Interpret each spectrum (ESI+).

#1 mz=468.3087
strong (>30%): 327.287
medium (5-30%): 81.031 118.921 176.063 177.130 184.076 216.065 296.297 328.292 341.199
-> Composition C22H47NO7P+; not identified further. RT 7.0 min.
Annotated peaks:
  327.287 C20H39O3+

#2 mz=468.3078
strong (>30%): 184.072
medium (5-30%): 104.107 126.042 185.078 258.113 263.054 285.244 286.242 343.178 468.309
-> Level 3: LPC 14:0 | C22H46NO7P | [M+H]+. RT 6.1 min.
Annotated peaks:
  468.309 C22H47NO7P+ (precursor)
  104.107 C5H14NO+

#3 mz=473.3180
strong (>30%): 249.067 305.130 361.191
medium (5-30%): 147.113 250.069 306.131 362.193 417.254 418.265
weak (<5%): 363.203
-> Likely formula C29H45O3P ([M+H]+, ion C29H46O3P+). RT 9.8 min.
Annotated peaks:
  417.254 C25H38O3P+ loss of C4H8
  361.191 C21H30O3P+
  305.130 C17H22O3P+
Possible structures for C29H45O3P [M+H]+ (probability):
  CC(C)(C)c1ccc(OP(C)(=O)Oc2ccc(C(C)(C)C)cc2C(C)(C)C)c(C(C)(C)C)c1 (0.25)
  bis(2,4-ditert-butylphenyl) methyl phosphite, COP(Oc1ccc(C(C)(C)C)cc1C(C)(C)C)Oc1ccc(C(C)(C)C)cc1C(C)(C)C (0.14)
  Cc1cc(C(C)(C)C)c(OP(O)Oc2ccc(C(C)(C)C)cc2C(C)(C)C)c(C(C)(C)C)c1 (0.11)
  none of these (0.50)

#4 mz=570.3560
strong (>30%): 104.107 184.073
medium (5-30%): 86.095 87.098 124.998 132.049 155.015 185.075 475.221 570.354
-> [M+H]+ of LPC 22:5, C30H52NO7P (rule-based lipid annotation). The chain is known only by its carbons and double bonds. RT 6.8 min.
Annotated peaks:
  570.354 C30H53NO7P+ (precursor)
  124.998 C2H6O4P+
  104.107 C5H14NO+
  86.095 C5H12N+

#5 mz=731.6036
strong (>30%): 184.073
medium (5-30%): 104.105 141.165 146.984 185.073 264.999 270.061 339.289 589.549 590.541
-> Composition C41H84N2O6P+; not identified further. RT 8.4 min.
Annotated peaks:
  146.984 C4H4O4P+
  104.105 C5H14NO+

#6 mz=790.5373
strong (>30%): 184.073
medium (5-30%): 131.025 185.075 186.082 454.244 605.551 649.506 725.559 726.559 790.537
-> Best ion formula, uncertain: C45H77NO8P+. RT 11.0 min.
Annotated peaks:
  790.537 C45H77NO8P+ (precursor)
  605.551 C39H73O4+

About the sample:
Study organism: Homo sapiens
Instrument: maXis
Preparation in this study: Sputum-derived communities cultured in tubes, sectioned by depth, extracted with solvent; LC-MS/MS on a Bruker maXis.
Run details: material: sputum culture section
Study: 3D WinCF Tubes
